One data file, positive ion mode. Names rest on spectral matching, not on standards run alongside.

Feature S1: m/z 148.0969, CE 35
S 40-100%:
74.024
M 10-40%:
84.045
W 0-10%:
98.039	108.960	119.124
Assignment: Composition C6H14NO3+; not identified further. Confidence 1.00. Eluted at 73 s.
Peak assignments: 84.045: C4H6NO+; 74.024: C2H4NO2+

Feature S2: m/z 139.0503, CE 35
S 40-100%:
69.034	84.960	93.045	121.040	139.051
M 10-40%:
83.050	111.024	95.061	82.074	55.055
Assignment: Likely formula C6H6N2O2 ([M+H]+, ion C6H7N2O2+). Confidence 0.96. Eluted at 85 s.
Candidates for C6H6N2O2 [M+H]+, with the chance of each: Urocanic acid, O=C(O)C=Cc1cnc[nH]1, p=0.44; 2-(1H-pyrimidin-6-ylidene)acetic acid, O=C(O)C=C1C=CN=CN1, p=0.10; 2-cyanoethyl-isoxazolin-5-one, N#CCCC1=NOC(=O)C1, p=0.03; 1H-1,4-diazepine-7-carboxylic acid, O=C(O)C1=CC=NC=CN1, p=0.03; 3-imino-4H-pyridine-2-carboxylic acid, N=C1CC=CN=C1C(=O)O, p=0.03; something else, p=0.37
Peak assignments: 139.051: precursor; 121.040: C6H5N2O+; 95.061: C5H7N2+; 93.045: C5H5N2+; 83.050: C5H7O+; 69.034: C4H5O+; 55.055: C4H7+

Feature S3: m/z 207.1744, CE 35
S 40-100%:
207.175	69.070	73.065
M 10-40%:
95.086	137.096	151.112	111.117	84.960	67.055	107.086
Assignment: Composition C14H23O+; not identified further. Confidence 1.00. Eluted at 447 s.
Peak assignments: 207.175: precursor; 151.112: C10H15O+; 137.096: C9H13O+; 111.117: C8H15+; 107.086: C8H11+; 95.086: C7H11+; 73.065: C4H9O+; 69.070: C5H9+; 67.055: C5H7+

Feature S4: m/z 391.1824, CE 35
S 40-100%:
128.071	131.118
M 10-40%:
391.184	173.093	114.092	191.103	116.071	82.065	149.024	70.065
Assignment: Likely formula C15H26N4O8 ([M+H]+, ion C15H27N4O8+). Likely class: Carboxylic acids and derivatives. Confidence 0.96. Eluted at 48 s.
Candidates for C15H26N4O8 [M+H]+, with the chance of each: alanyl-gamma-glutamyl-meso-diaminopimelic acid, CC(N)C(=O)NC(CCC(=O)NC(CCCC(N)C(=O)O)C(=O)O)C(=O)O, p=0.48; CC(NC(=O)C(CCCC(N)C(=O)O)NC(=O)CCC(N)C(=O)O)C(=O)O, p=0.07; something else, p=0.45
Peak assignments: 391.184: precursor; 191.103: C7H15N2O4+; 173.093: C7H13N2O3+; 149.024: C8H5O3+; 131.118: C6H15N2O+; 128.071: C6H10NO2+; 116.071: C5H10NO2+; 114.092: C6H12NO+; 82.065: C5H8N+; 70.065: C4H8N+

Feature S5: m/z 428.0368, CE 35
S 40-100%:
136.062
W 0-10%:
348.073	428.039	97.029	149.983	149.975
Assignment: Composition C10H16N5O10P2+; not identified further. Likely class: Purine nucleotides. Confidence 1.00. Eluted at 52 s.
Peak assignments: 428.039: precursor; 348.073: C10H15N5O7P+; 136.062: C5H6N5+; 97.029: C5H5O2+

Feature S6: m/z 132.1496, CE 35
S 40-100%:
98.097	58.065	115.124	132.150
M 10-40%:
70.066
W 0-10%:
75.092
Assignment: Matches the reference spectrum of Bis(3-aminopropyl)amine. Formula C6H17N3, ion [M+H]+, structure N(CCCN)CCCN. Class: Organic nitrogen compounds > Organonitrogen compounds. Eluted at 32 s.
Peak assignments: 132.150: precursor; 115.124: C6H15N2+; 75.092: C3H11N2+; 70.066: C4H8N+; 58.065: C3H8N+

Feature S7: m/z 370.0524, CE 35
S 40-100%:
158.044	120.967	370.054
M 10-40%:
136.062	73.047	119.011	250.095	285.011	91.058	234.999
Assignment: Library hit: adenosine 5'-monophosphate; C10H14N5O7P; [M+Na]+; Nc1ncnc2c1ncn2C1OC(COP(=O)(O)O)C(O)C1O. (Nucleosides, nucleotides, and analogues / Purine nucleotides). Eluted at 66 s.
Peak assignments: 370.054: precursor; 158.044: C5H5N5Na+; 136.062: C5H6N5+ protonated adenine; 119.011: C5H4NaO2+

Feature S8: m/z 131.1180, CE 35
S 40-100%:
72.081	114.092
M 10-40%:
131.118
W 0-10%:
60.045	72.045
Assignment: Composition C6H15N2O+; not identified further. Likely class: Carboximidic acids and derivatives. Confidence 1.00. Eluted at 51 s.
Peak assignments: 131.118: precursor; 114.092: C6H12NO+; 72.081: C4H10N+; 72.045: C3H6NO+; 60.045: C2H6NO+

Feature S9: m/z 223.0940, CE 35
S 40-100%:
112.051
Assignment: Composition C8H11N6O2+; not identified further. Likely class: Diazines. Confidence 1.00. Eluted at 47 s.
Peak assignments: 112.051: C4H6N3O+

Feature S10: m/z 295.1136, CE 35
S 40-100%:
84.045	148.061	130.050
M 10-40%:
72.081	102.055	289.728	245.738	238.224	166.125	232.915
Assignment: Composition C10H19N2O8+; not identified further. Likely class: Carboxylic acids and derivatives. This ion alone may not settle the call. Confidence 0.98. Eluted at 46 s.
Peak assignments: 148.061: C5H10NO4+; 130.050: C5H8NO3+; 102.055: C4H8NO2+; 84.045: C4H6NO+; 72.081: C4H10N+

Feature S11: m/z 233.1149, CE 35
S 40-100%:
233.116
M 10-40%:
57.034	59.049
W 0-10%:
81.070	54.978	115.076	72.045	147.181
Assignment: Composition C12H18NaO3+; not identified further. This ion alone may not settle the call. Confidence 0.97. Eluted at 524 s.
Peak assignments: 233.116: precursor; 115.076: C6H11O2+; 81.070: C6H9+; 59.049: C3H7O+; 57.034: C3H5O+

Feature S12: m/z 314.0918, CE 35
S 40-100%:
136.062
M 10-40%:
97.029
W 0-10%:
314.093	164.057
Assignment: C11H15N5O4S, seen as [M+H]+. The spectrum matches 5'-Deoxy-5'-(methylsulfinyl)adenosine, CS(=O)CC1OC(n2cnc3c(N)ncnc32)C(O)C1O (MSI level 2). Belongs to 5'-deoxyribonucleosides. Eluted at 225 s.
Peak assignments: 314.093: precursor; 164.057: C6H6N5O+; 136.062: C5H6N5+ protonated adenine; 97.029: C5H5O2+

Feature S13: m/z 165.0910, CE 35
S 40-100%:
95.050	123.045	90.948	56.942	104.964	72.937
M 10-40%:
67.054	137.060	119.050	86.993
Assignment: Composition C10H13O2+; not identified further. Confidence 0.91. Eluted at 151 s.
Peak assignments: 137.060: C8H9O2+; 123.045: C7H7O2+; 119.050: C8H7O+; 95.050: C6H7O+; 67.054: C5H7+

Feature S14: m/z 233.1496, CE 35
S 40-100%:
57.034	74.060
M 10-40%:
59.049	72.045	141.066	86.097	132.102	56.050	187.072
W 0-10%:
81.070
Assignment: Composition C10H21N2O4+; not identified further. Confidence 0.99. Eluted at 300 s.
Peak assignments: 132.102: C6H14NO2+; 86.097: C5H12N+; 81.070: C6H9+; 74.060: C3H8NO+; 72.045: C3H6NO+; 59.049: C3H7O+; 57.034: C3H5O+; 56.050: C3H6N+

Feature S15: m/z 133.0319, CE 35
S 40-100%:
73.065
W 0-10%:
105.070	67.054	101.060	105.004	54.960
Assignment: Composition C5H9O2S+; not identified further. Confidence 0.99. Eluted at 85 s.
Candidates for C5H8O2S [M+H]+, with the chance of each: C=CCOC(=O)SC (in silico), p=0.06; 4,4-dimethyl-1,3-oxathiolan-2-one, CC1(C)COC(=O)S1, p=0.05; something else, p=0.89
Peak assignments: 101.060: C5H9O2+; 73.065: C4H9O+; 67.054: C5H7+

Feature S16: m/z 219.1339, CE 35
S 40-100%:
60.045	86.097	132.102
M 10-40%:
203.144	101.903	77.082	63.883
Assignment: Likely formula C9H18N2O4 ([M+H]+, ion C9H19N2O4+). Likely class: Carboxylic acids and derivatives. Confidence 0.98. Eluted at 284 s.
Candidates for C9H18N2O4 [M+H]+, with the chance of each: Serylleucine, CC(C)CC(NC(=O)C(N)CO)C(=O)O, p=0.22; something else, p=0.78
Peak assignments: 132.102: C6H14NO2+; 86.097: C5H12N+; 60.045: C2H6NO+

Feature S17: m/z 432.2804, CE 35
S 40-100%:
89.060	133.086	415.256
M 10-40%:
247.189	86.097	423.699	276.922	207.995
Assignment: Composition C18H42NO10+; not identified further. Likely class: Organooxygen compounds. Confidence 1.00. Eluted at 438 s.
Peak assignments: 415.256: C18H39O10+; 133.086: C6H13O3+; 89.060: C4H9O2+

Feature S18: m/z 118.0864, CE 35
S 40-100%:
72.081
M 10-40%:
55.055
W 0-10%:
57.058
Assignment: Composition C5H12NO2+; not identified further. Likely class: Carboxylic acids and derivatives. Confidence 1.00. Eluted at 65 s.
Peak assignments: 72.081: C4H10N+; 55.055: C4H7+

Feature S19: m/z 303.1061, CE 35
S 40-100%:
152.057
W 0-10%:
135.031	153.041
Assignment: Composition C10H11N10O2+; not identified further. Likely class: Imidazopyrimidines. Confidence 0.92. Eluted at 71 s.
Peak assignments: 152.057: C5H6N5O+; 135.031: C5H3N4O+

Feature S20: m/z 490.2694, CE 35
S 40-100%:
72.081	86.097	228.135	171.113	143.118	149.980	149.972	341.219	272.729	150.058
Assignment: Likely formula C21H39N5O6S ([M+H]+, ion C21H40N5O6S+). Confidence 0.91. Eluted at 453 s.
Peak assignments: 341.219: C16H29N4O4+; 228.135: C10H18N3O3+; 171.113: C8H15N2O2+; 150.058: C5H12NO2S+; 143.118: C7H15N2O+; 86.097: C5H12N+; 72.081: C4H10N+

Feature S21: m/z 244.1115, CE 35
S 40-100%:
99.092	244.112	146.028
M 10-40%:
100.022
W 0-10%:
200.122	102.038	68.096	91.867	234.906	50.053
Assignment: Best ion formula, uncertain: C10H18N3O2S+. Confidence 0.81. Eluted at 260 s.
Peak assignments: 244.112: precursor; 200.122: C9H18N3S+; 146.028: C5H8NO2S+; 102.038: C4H8NS+; 100.022: C4H6NS+; 99.092: C5H11N2+

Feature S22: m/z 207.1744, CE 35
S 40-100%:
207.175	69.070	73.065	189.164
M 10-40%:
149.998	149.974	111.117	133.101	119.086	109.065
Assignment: Composition C14H23O+; not identified further. Confidence 0.99. Eluted at 357 s.
Peak assignments: 207.175: precursor; 189.164: C14H21+; 133.101: C10H13+; 119.086: C9H11+; 111.117: C8H15+; 109.065: C7H9O+; 73.065: C4H9O+; 69.070: C5H9+

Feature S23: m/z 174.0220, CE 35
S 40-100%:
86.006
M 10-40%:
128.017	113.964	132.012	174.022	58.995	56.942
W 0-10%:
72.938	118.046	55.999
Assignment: Likely formula C6H7NO3S ([M+H]+, ion C6H8NO3S+). Confidence 0.71. Eluted at 341 s.
Candidates for C6H7NO3S [M+H]+, with the chance of each: CC(=O)C1=NC(C(=O)O)CS1 (in silico), p=0.16; 7-oxo-4-thia-1-azabicyclo[3.2.0]heptane-2-carboxylic acid, O=C(O)C1CSC2CC(=O)N21, p=0.10; 7-oxo-3-thia-1-azabicyclo[3.2.0]heptane-2-carboxylic acid, O=C(O)C1SCC2CC(=O)N21, p=0.04; something else, p=0.70
Peak assignments: 174.022: precursor; 132.012: C4H6NO2S+; 128.017: C5H6NOS+; 113.964: C3NO2S+; 86.006: C3H4NS+; 58.995: C2H3S+

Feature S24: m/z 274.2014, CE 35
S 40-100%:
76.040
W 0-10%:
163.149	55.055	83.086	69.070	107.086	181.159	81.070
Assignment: Likely formula C14H27NO4 ([M+H]+, ion C14H28NO4+). Likely class: Carboxylic acids and derivatives. Confidence 0.98. Eluted at 553 s.
Peak assignments: 163.149: C12H19+; 83.086: C6H11+; 76.040: C2H6NO2+; 55.055: C4H7+

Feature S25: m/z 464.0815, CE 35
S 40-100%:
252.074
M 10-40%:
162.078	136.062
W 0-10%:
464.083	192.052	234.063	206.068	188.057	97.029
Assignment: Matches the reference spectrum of 2-[[9-[(2S,3S,4R,5R)-3,4-dihydroxy-5-(phosphonooxymethyl)oxolan-2-yl]purin-6-yl]amino]butanedioic acid. Formula C14H18N5O11P, ion [M+H]+, structure O=C(O)CC(Nc1ncnc2c1ncn2C1OC(COP(=O)(O)O)C(O)C1O)C(=O)O. Compound class: Purine nucleotides. Eluted at 253 s.
Peak assignments: 464.083: precursor; 252.074: C9H10N5O4+ (*n1cnc2c(NC(CC(=O)O)C(=O)O)ncnc21); 234.063: C9H8N5O3+; 206.068: C8H8N5O2+; 192.052: C7H6N5O2+; 188.057: C8H6N5O+; 162.078: C7H8N5+; 136.062: C5H6N5+ protonated adenine; 97.029: C5H5O2+

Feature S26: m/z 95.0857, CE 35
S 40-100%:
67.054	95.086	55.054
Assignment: Composition C7H11+; not identified further. May be an in-source fragment. Confidence 0.92. Eluted at 29 s.
Peak assignments: 95.086: precursor; 67.054: C5H7+; 55.054: C4H7+

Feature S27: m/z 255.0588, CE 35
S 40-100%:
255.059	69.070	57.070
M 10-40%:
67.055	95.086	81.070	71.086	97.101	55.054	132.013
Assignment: Composition C8H12N2NaO6+; not identified further. Likely class: Carboxylic acids and derivatives. This ion alone may not settle the call. Confidence 0.95. Eluted at 287 s.
Peak assignments: 255.059: precursor; 95.086: C7H11+; 81.070: C6H9+; 71.086: C5H11+; 69.070: C5H9+; 67.055: C5H7+; 57.070: C4H9+; 55.054: C4H7+

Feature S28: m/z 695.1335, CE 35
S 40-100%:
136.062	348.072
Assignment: Composition C20H29N10O14P2+; not identified further. Likely class: Purine nucleotides. Confidence 0.99. Eluted at 72 s.
Peak assignments: 136.062: C5H6N5+

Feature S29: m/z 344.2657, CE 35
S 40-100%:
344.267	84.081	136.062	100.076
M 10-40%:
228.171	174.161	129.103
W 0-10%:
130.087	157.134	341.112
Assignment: Best formula C16H33N5O3 as [M+H]+; not identified further. Eluted at 51 s.
Peak assignments: 344.267: precursor; 228.171: C11H22N3O2+; 174.161: C8H20N3O+; 157.134: C8H17N2O+; 136.062: C5H6N5+; 130.087: C6H12NO2+; 129.103: C6H13N2O+; 100.076: C5H10NO+; 84.081: C5H10N+

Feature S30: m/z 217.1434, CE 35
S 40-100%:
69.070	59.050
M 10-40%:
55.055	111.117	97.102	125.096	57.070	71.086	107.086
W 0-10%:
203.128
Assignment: Likely formula C11H20O4 ([M+H]+, ion C11H21O4+). Confidence 0.98. Eluted at 504 s.
Peak assignments: 203.128: C10H19O4+; 125.096: C8H13O+; 111.117: C8H15+; 107.086: C8H11+; 97.102: C7H13+; 71.086: C5H11+; 69.070: C5H9+; 59.050: C3H7O+; 57.070: C4H9+; 55.055: C4H7+

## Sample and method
Sample origin: Vibrio cholerae
Mass spectrometer: Thermo Fusion Orbitrap
Sample: method: rp pos; material: bacterial cells; strain: N16961 background; sample source: Bacterial origin; factor: mutanat
Data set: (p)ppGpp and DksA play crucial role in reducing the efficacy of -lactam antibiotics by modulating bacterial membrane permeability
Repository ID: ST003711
